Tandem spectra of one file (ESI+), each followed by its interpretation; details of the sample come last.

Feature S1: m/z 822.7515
{109.1015 (53)[C8H13+] 121.1018 (19) 123.1166 (34)[C9H15+] 135.1167 (12)[C10H15+] 211.2053 (21)[C14H27O+] 239.2374 (20)[C16H31O+] 265.2521 (22)[C18H33O+] 523.4717 (100)[C33H63O4+] 549.4882 (68)[C35H65O4+] 577.5172 (51)[C37H69O4+]}
Interpretation: Level 3: TG 48:1 | C51H96O6 | [M+NH4]+. Retention time: 558 s.

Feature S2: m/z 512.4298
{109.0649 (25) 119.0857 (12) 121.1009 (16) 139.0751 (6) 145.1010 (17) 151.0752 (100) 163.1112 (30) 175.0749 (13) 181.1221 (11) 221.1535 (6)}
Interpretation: No confident match or formula. Retention time: 463 s.

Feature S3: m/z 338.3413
{100.0761 (47)[C5H10NO+] 109.1015 (73)[C8H13+] 111.1170 (62)[C8H15+] 114.0915 (61)[C6H12NO+] 121.1012 (71) 135.1166 (100)[C10H15+] 149.1322 (65)[C11H17+ loss of C11H27NO] 303.3045 (59)[C22H39+ loss of H2O + NH3] 321.3137 (46)[C22H41O+ loss of NH3] 338.3426 (72)[precursor]}
Interpretation: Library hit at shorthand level: FA 22:1 amide | C22H43NO | [M+H]+. Retention time: 464 s.

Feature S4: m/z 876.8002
{109.1014 (30)[C8H13+] 111.1170 (10)[C8H15+] 121.1013 (23) 123.1168 (16)[C9H15+] 135.1164 (19)[C10H15+] 247.2421 (13)[C18H31+] 265.2530 (19)[C18H33O+] 577.5176 (100)[C37H69O4+] 603.5327 (32)[C39H71O4+] 769.6675 (10)}
Interpretation: Level 3: TG 52:2 | C55H102O6 | [M+NH4]+. Sum composition; the individual chains are not resolved. Retention time: 585 s.

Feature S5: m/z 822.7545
{109.1015 (56)[C8H13+] 111.1170 (25)[C8H15+] 123.1167 (29)[C9H15+] 135.1168 (26)[C10H15+] 211.2053 (22)[C14H27O+] 265.2520 (27)[C18H33O+] 311.2938 (24)[C20H39O2+] 523.4706 (100)[C33H63O4+] 549.4865 (83)[C35H65O4+] 577.5173 (48)[C37H69O4+]}
Interpretation: [M+NH4]+ of TG 48:1, C51H96O6 (rule-based lipid annotation). Only the total of carbons and double bonds is known. Retention time: 552 s.

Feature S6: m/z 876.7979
{109.1014 (30)[C8H13+] 111.1169 (15)[C8H15+] 121.1011 (19) 123.1168 (15)[C9H15+] 135.1167 (23)[C10H15+] 149.1325 (11)[C11H17+] 239.2367 (9)[C16H31O+] 265.2519 (24)[C18H33O+] 577.5180 (100)[C37H69O4+] 603.5320 (41)[C39H71O4+]}
Interpretation: Lipid: TG 52:2 (C55H102O6, [M+NH4]+). Only the total of carbons and double bonds is known. Retention time: 573 s.

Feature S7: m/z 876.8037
{109.1015 (33)[C8H13+] 121.1013 (31) 135.1170 (25)[C10H15+] 149.1324 (12)[C11H17+] 229.0012 (13) 239.2365 (14)[C16H31O+] 247.2420 (12)[C18H31+] 265.2519 (22)[C18H33O+] 577.5182 (100)[C37H69O4+] 603.5346 (36)[C39H71O4+]}
Interpretation: [M+NH4]+ of TG 52:2, C55H102O6 (rule-based lipid annotation). Retention time: 566 s.

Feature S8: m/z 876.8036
{109.1015 (34)[C8H13+] 121.1011 (14) 123.1170 (19)[C9H15+] 135.1168 (21)[C10H15+] 239.2365 (16)[C16H31O+] 265.2522 (19)[C18H33O+] 577.5186 (100)[C37H69O4+] 579.5314 (17) 603.5345 (51)[C39H71O4+] 769.6675 (16)}
Interpretation: Lipid: TG 52:2 (C55H102O6, [M+NH4]+). Only the total of carbons and double bonds is known. Retention time: 605 s.

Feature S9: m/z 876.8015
{109.1016 (39)[C8H13+] 111.1171 (19)[C8H15+] 121.1010 (20) 123.1168 (24)[C9H15+] 135.1169 (21)[C10H15+] 239.2374 (17)[C16H31O+] 265.2519 (29)[C18H33O+] 577.5187 (100)[C37H69O4+] 579.5353 (17)[C37H71O4+] 603.5330 (41)[C39H71O4+]}
Interpretation: Lipid: TG 52:2 (C55H102O6, [M+NH4]+). Sum composition; the individual chains are not resolved. Retention time: 612 s.

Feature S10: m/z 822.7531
{109.1015 (54)[C8H13+] 111.1172 (28)[C8H15+] 123.1169 (30)[C9H15+] 211.2051 (29)[C14H27O+] 239.2370 (13)[C16H31O+] 265.2520 (14)[C18H33O+] 283.2633 (30)[C18H35O2+] 523.4712 (100)[C33H63O4+] 549.4881 (86)[C35H65O4+] 577.5186 (61)[C37H69O4+]}
Interpretation: Level 3: TG 48:1 | C51H96O6 | [M+NH4]+. Retention time: 537 s.

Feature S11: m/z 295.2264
{107.0857 (39)[C8H11+ loss of C10H20O3] 109.1015 (35)[C8H13+ loss of C10H18O3] 121.1014 (30) 125.0961 (33) 133.1012 (26)[C10H13+ loss of C8H18O3] 137.0959 (27)[C9H13O+ loss of C9H18O2] 151.1114 (53)[C10H15O+ loss of C8H16O2] 161.1326 (27)[C12H17+ loss of C6H14O3] 277.2156 (100)[C18H29O2+ loss of H2O] 295.2250 (29)[precursor]}
Interpretation: Level 3: C18H30O3 | [M+H]+ | FA 18:3;O or isomer. Class: fatty acid. Retention time: 461 s.

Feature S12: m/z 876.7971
{109.1013 (34)[C8H13+] 111.1171 (15)[C8H15+] 121.1011 (21) 123.1168 (21)[C9H15+] 135.1166 (23)[C10H15+] 239.2368 (18)[C16H31O+] 265.2506 (25) 577.5179 (100)[C37H69O4+] 579.5314 (15) 603.5316 (45)[C39H71O4+]}
Interpretation: Lipid: TG 52:2 (C55H102O6, [M+NH4]+). Sum composition; the individual chains are not resolved. Retention time: 599 s.

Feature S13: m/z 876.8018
{109.1015 (28)[C8H13+] 111.1173 (16)[C8H15+] 121.1014 (20) 123.1167 (13)[C9H15+] 135.1166 (17)[C10H15+] 149.1324 (12)[C11H17+] 229.0010 (13) 265.2519 (28)[C18H33O+] 577.5181 (100)[C37H69O4+] 603.5341 (39)[C39H71O4+]}
Interpretation: Lipid: TG 52:2 (C55H102O6, [M+NH4]+). Retention time: 560 s.

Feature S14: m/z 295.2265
{107.0857 (31)[C8H11+ loss of C10H20O3] 109.1015 (27)[C8H13+ loss of C10H18O3] 125.0961 (37) 133.1010 (28)[C10H13+ loss of C8H18O3] 147.1167 (35)[C11H15+ loss of C7H16O3] 151.1118 (44)[C10H15O+ loss of C8H16O2] 161.1327 (29)[C12H17+ loss of C6H14O3] 165.1271 (40)[C11H17O+ loss of C7H14O2] 277.2157 (100)[C18H29O2+ loss of H2O] 295.2255 (38)[precursor]}
Interpretation: Level 3: C18H30O3 | [M+H]+ | FA 18:3;O or isomer. Retention time: 467 s.

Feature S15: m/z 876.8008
{109.1013 (33)[C8H13+] 111.1169 (10)[C8H15+] 121.1016 (21) 123.1169 (20)[C9H15+] 135.1166 (18)[C10H15+] 239.2369 (11)[C16H31O+] 247.2414 (11)[C18H31+] 265.2513 (26)[C18H33O+] 577.5175 (100)[C37H69O4+] 603.5345 (35)[C39H71O4+]}
Interpretation: Lipid: TG 52:2 (C55H102O6, [M+NH4]+). Sum composition; the individual chains are not resolved. Retention time: 592 s.

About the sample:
The study covers: Homo sapiens, Felis catus
Instrument: qExactive
Extract: 70% methanol swab extract
Method: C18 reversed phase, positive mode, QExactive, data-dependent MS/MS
Data set: Fermentation Festival Samples GNPS
Accession: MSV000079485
